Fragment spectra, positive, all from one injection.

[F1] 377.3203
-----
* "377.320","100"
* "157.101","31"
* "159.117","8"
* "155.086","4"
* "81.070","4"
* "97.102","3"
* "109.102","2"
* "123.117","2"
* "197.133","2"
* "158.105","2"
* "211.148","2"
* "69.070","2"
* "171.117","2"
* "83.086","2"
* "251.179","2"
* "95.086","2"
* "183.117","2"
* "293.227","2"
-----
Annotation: The ion is C28H41+. (p = 0.93). Eluted at 24.7 min.

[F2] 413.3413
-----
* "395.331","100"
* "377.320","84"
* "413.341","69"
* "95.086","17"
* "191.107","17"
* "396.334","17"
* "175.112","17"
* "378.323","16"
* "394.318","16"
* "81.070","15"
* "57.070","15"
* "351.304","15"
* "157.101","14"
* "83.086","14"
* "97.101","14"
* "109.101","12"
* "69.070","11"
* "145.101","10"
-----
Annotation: The ion is C28H45O2+. (p = 1.00). Eluted at 23.9 min.
Ranked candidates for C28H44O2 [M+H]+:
- 1alpha-hydroxyvitamin D2, C=C1C(=CC=C2CCCC3(C)C2CCC3C(C)C=CC(C)C(C)C)CC(O)CC1O (0.11)
- other (0.89)

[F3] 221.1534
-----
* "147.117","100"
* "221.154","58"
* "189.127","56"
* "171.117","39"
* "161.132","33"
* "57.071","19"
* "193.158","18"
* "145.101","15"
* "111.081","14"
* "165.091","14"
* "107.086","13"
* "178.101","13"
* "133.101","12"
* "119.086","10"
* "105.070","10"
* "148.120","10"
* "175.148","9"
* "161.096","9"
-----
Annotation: The ion is C14H21O2+. (p = 1.00). Eluted at 24.0 min.

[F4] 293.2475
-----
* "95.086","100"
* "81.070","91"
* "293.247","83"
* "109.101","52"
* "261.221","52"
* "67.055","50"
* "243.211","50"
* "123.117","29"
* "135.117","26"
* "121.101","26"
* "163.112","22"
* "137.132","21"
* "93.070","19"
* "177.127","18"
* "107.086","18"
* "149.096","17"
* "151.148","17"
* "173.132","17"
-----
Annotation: The ion is C19H33O2+. Class: Fatty Acyls. (p = 1.00). Eluted at 24.1 min.

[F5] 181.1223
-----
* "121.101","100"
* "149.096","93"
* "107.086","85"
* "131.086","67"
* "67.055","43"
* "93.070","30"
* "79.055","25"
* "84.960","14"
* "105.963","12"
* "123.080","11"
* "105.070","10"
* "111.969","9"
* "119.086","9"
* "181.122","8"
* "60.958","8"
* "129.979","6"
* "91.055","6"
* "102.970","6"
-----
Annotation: The ion is C11H17O2+. (p = 1.00). Eluted at 24.0 min.

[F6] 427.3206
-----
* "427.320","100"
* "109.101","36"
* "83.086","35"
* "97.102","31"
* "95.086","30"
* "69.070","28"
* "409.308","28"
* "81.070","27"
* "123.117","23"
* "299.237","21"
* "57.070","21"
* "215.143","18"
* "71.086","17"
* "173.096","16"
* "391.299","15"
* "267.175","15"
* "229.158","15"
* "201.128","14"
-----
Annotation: The ion is best explained as C28H43O3+. Eluted at 24.4 min.

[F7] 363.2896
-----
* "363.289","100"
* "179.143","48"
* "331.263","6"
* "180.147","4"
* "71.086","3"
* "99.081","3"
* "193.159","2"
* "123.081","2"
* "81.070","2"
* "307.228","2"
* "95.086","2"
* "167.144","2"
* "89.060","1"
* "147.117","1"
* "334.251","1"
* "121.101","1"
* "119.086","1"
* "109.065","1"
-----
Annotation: The ion is C23H39O3+. (p = 0.96). Eluted at 24.2 min.

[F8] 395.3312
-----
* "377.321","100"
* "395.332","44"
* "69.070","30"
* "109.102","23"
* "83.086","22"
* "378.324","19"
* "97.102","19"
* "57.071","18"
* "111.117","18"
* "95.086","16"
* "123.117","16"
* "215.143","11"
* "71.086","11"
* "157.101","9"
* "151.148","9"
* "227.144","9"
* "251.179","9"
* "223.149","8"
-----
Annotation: The ion is C28H43O+. (p = 0.99). Eluted at 24.2 min.

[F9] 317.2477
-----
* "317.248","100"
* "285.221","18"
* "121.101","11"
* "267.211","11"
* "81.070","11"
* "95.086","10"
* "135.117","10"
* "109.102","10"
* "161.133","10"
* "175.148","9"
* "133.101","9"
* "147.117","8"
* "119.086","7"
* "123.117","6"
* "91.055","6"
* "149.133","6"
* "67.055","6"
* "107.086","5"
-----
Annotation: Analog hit: FA 20:5 ethyl ester | [M+H]+ | delta -14.0157 | -CH2. Ion C21H33O2+, neutral C21H32O2. Likely change: one CH2 fewer (demethylated form or lower homolog). Treat the relationship as a lead only. Eluted at 23.9 min.

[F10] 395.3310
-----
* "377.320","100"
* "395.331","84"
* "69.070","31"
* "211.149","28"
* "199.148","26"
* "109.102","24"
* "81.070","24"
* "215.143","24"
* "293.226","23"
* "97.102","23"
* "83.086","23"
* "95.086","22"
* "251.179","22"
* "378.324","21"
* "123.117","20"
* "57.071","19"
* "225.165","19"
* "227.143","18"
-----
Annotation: The ion is C28H43O+. (p = 0.99). Eluted at 24.6 min.

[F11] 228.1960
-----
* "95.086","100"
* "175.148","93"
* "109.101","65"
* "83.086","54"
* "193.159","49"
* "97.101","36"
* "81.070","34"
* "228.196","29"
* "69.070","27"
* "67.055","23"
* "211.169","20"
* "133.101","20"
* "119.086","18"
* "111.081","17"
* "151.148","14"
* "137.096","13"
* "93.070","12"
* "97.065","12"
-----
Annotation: The ion is C13H26NO2+. (p = 1.00). Eluted at 23.8 min.

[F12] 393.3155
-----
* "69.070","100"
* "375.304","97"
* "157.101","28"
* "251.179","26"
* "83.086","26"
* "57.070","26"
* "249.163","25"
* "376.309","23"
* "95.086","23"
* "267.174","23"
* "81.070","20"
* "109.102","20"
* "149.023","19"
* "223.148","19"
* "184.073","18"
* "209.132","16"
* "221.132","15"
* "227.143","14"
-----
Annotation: The ion is C28H41O+. (p = 0.97). Eluted at 24.0 min.

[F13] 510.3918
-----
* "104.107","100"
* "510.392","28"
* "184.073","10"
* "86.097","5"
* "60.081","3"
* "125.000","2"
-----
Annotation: C26H56NO6P, seen as [M+H]+: LPC O-18:0. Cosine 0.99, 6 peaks. Eluted at 24.3 min.

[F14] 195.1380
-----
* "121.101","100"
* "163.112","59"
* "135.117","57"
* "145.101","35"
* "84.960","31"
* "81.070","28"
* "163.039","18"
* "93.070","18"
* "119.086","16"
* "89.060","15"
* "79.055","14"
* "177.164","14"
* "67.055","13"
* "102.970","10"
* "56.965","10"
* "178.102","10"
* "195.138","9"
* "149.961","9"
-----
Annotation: The ion is C12H19O2+. (p = 1.00). Eluted at 24.0 min.

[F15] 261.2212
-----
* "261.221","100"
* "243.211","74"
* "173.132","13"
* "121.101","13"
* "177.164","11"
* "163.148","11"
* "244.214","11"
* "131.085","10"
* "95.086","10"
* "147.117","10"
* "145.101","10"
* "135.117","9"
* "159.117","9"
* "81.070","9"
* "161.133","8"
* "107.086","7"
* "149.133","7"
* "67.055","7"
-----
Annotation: The ion is C18H29O+. (p = 1.00). Eluted at 24.1 min.

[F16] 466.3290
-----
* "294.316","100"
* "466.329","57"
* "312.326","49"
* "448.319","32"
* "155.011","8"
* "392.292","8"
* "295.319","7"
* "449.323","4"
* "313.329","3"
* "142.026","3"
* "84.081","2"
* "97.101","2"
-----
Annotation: The ion is C23H49NO6P+. (p = 1.00). Eluted at 24.2 min.

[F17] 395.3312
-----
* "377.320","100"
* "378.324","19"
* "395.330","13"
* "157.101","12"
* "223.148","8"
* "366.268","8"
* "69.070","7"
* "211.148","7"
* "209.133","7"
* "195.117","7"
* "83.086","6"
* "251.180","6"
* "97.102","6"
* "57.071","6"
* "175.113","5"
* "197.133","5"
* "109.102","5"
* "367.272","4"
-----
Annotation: The ion is C28H43O+. (p = 0.99). Eluted at 24.4 min.

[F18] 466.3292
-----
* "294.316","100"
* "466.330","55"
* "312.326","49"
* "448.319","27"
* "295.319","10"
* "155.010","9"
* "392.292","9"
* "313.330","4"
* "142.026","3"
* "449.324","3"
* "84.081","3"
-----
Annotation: Likely formula C23H48NO6P ([M+H]+, ion C23H49NO6P+). (p = 0.97). Eluted at 24.4 min.
Ranked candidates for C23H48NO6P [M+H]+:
- CCCCCCCCC=CCCCCCCCCNCCOP(=O)(O)OCC(O)CO (in silico) (0.09)
- other (0.91)

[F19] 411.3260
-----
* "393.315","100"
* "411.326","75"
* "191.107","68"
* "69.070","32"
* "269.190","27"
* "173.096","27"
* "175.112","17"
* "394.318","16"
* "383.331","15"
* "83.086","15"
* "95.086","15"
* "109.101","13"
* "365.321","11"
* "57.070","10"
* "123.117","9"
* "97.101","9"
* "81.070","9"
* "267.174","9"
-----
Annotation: The ion is C28H43O2+. (p = 1.00). Eluted at 23.9 min.
Ranked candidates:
- 3beta,5alpha-dihydroxyergosta-7,22-dien-6-one, CC(C)C(C)C=CC(C)C1CCC2C3=CC(=O)C4(O)CC(O)CCC4(C)C3CCC21C as [M+H-H2O]+ (0.09)
- CC(C)C(C)C=CC(C)C1CCC2C3=C(CCC21C)C1(C)CCCCC12OC2C3=O as [M+H]+ (in silico) (0.03)
- other (0.88)

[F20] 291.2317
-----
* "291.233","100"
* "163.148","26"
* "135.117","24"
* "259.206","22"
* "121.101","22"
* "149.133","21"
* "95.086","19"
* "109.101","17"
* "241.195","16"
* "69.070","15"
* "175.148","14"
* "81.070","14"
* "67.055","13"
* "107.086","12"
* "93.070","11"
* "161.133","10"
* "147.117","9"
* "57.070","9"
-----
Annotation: The ion is C19H31O2+. (p = 1.00). Eluted at 23.8 min.

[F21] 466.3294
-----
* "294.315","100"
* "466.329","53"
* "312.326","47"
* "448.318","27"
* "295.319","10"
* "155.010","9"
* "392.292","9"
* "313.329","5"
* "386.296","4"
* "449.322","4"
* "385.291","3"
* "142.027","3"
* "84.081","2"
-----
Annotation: Likely formula C23H48NO6P ([M+H]+, ion C23H49NO6P+). (p = 0.97). Eluted at 24.3 min.
Ranked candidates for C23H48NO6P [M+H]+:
- CCCCCCCCC=CCCCCCCCCNCCOP(=O)(O)OCC(O)CO (in silico) (0.09)
- other (0.91)

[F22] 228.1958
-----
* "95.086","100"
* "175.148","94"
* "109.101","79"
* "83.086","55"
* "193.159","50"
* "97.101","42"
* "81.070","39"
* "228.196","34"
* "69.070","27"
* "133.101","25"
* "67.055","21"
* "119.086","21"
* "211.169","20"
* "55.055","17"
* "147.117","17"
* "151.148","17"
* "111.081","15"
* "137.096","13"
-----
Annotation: The ion is C13H26NO2+. Class: Fatty Acyls. May be an in-source fragment. (p = 1.00). Eluted at 24.1 min.

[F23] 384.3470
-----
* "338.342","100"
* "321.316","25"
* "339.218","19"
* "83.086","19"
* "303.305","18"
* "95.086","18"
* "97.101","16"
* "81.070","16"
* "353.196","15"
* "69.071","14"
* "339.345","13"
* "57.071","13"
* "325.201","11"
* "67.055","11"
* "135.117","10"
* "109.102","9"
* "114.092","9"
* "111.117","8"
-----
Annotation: Likely formula C23H45NO3 ([M+H]+, ion C23H46NO3+). (p = 0.96). Eluted at 24.0 min.
Ranked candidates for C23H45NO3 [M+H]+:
- 23-amino-23-oxotricosanoic acid, NC(=O)CCCCCCCCCCCCCCCCCCCCCC(=O)O (0.30)
- N-Stearoyl valine, CCCCCCCCCCCCCCCCCC(=O)NC(C(=O)O)C(C)C (0.06)
- 2-(heptadecanoylamino)-4-methylpentanoic acid, CCCCCCCCCCCCCCCCC(=O)NC(CC(C)C)C(=O)O (in silico) (0.06)
- other (0.58)

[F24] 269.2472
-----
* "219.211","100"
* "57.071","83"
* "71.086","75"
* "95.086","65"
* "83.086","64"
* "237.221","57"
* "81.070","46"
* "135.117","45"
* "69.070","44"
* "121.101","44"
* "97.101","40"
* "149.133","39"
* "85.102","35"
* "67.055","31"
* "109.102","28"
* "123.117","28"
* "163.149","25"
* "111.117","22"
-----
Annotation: The ion is C17H33O2+. (p = 1.00). Eluted at 24.5 min.

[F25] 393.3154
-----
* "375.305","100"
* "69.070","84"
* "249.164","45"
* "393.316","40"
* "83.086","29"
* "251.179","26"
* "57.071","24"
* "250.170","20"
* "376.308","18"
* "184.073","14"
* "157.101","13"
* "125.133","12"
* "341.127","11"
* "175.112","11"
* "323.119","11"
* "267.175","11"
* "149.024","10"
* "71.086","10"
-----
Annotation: The ion is C28H41O+. (p = 0.97). Eluted at 23.9 min.

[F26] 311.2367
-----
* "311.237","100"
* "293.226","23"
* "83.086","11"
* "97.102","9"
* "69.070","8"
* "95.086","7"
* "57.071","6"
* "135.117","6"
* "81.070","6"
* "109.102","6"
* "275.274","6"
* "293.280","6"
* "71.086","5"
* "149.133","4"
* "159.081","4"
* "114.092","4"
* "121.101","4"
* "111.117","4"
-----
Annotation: Best ion formula, uncertain: C22H31O+. (p = 0.75). Eluted at 24.6 min.

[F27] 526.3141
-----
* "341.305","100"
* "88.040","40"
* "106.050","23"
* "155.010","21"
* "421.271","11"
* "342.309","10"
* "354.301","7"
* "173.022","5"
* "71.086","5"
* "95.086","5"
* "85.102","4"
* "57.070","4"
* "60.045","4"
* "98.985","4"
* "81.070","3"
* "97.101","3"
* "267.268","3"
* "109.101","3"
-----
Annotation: Level 3: C24H48NO9P | [M+H]+ | LPS 18:0 or isomer. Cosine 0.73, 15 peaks. Eluted at 24.4 min.

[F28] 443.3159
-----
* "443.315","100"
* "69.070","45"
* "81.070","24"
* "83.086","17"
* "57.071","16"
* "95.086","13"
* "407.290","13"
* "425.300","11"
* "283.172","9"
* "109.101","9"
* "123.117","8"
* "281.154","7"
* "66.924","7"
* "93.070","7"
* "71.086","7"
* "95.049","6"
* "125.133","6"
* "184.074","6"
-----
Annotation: The ion is C28H43O4+. (p = 1.00). Eluted at 23.8 min.

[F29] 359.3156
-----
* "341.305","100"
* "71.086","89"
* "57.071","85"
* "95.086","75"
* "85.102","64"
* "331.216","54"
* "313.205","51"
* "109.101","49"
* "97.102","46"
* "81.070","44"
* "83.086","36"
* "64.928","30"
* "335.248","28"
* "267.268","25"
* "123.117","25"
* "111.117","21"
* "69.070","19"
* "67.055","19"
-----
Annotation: C21H42O4, seen as [M+H]+: MG 18:0. The spectrum gives chain length, not branching or attachment site. Eluted at 24.3 min.

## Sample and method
Source: Pavona decussata
Instrument: ThermoTM Q-ExactiveTM mass spectrometer
Preparation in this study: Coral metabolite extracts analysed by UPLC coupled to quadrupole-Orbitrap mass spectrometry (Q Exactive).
Material: coral
Study: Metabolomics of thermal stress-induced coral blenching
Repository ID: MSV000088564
